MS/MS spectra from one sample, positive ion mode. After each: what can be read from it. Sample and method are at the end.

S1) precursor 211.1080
70.0655(12) [C4H8N+];94.0291(4) [C5H4NO+];100.0758(5) [C5H10NO+];105.0338(17) [C7H5O+];117.1023(3);149.0601(33) [C9H9O2+ (CH6N2O lost)];155.1179(3) [C8H15N2O+ (C2O2 lost)];165.1025(21) [C9H13N2O+ (CH2O2 lost)];166.0866(4) [C9H12NO2+ (CH3NO lost)];167.1184(4) [C9H15N2O+ (CO2 lost)];181.1346(3);193.0978(8) [C10H13N2O2+ (H2O lost)];193.1343(8);211.1083(100) [precursor]
-> Ion C10H15N2O3+, likely [M+H]+ of C10H14N2O3; structure open. tR 1.4 min.
Chance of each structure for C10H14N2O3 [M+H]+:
  Cyclic-Pro-hyp, O=C1C2CC(O)CN2C(=O)C2CCCN12, p=0.04
  3-methyl-2-(1H-pyrrole-2-carbonylamino)butanoic acid, CC(C)C(NC(=O)c1ccc[nH]1)C(=O)O, p=0.04
  Pelopurin A, O=C1C2CCCN2C(=O)C2(O)CCCN12, p=0.03
  not listed, p=0.89

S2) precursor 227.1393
70.0656(100) [C4H8N+];72.0812(34) [C4H10N+];86.0604(42) [C4H8NO+];86.0968(16) [C5H12N+];97.0651(23) [C6H9O+];100.1123(12) [C6H14N+];123.0811(14);127.0870(97) [C6H11N2O+];128.0903(14);155.0817(17) [C7H11N2O2+ (C4H8O lost)];169.1340(33) [C9H17N2O+ (C2H2O2 lost)];182.1184(24) [C10H16NO2+ (CH3NO lost)];209.1289(16) [C11H17N2O2+ (H2O lost)];227.1395(90) [precursor]
-> Ion C11H19N2O3+, likely [M+H]+ of C11H18N2O3; structure open. tR 1.4 min.

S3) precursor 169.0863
70.0655(5);81.0703(30) [C6H9+ (C3H4O3 lost)];99.0917(6);109.0651(100) [C7H9O+ (C2H4O2 lost)];110.0606(8);111.0445(24) [C6H7O2+ (C3H6O lost)];123.0808(37);124.0764(9);127.0759(17) [C7H11O2+ (C2H2O lost)];150.0554(7);150.0920(9);151.0759(10) [C9H11O2+ (H2O lost)];152.0706(22);169.0861(12) [precursor]
-> Ion C9H13O3+, likely [M+H]+ of C9H12O3; structure open. tR 1.4 min.
Chance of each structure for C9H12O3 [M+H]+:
  3-methyl-2-(3-oxobutyl)-2H-furan-5-one, CC(=O)CCC1OC(=O)C=C1C, p=0.22
  3,5-dimethyl-5-(2-oxopropyl)furan-2-one, CC(=O)CC1(C)C=C(C)C(=O)O1, p=0.10
  CC(=O)CCC1=C(C)COC1=O (in silico), p=0.05
  not listed, p=0.63

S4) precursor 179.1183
105.0336(40) [C7H5O+ (C3H10N2 lost)];105.0701(36) [C8H9+ (C2H6N2O lost)];120.0812(10) [C8H10N+ (C2H5NO lost)];122.0967(49) [C8H12N+ (C2H3NO lost)];123.0922(8);135.0920(10) [C8H11N2+ (C2H4O lost)];136.0760(7) [C8H10NO+ (C2H5N lost)];137.0716(9) [C7H9N2O+ (C3H6 lost)];137.0972(8) [C9H13O+ (CH2N2 lost)];151.0870(14) [C8H11N2O+ (C2H4 lost)];161.0711(13);161.0953(7);161.1077(12) [C10H13N2+ (H2O lost)];179.1178(100) [precursor]
-> Composition C10H15N2O+; not identified further. tR 1.4 min.

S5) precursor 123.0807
67.0547(3) [C5H7+ (C3H4O lost)];79.0545(3) [C6H7+ (C2H4O lost)];80.0499(1);95.0489(2) [C6H7O+ (C2H4 lost)];95.0858(4) [C7H11+ (CO lost)];96.0441(2);100.1243(1);105.0704(2) [C8H9+ (H2O lost)];115.9523(1);123.0808(100)
-> Composition C8H11O+; not identified further. tR 1.4 min.

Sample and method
Sample origin: Homo sapiens
Acquired on: Q Exactive
This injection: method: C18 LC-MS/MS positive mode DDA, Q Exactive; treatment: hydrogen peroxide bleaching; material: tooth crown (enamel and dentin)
Study: phase 3 300 human teeth samples
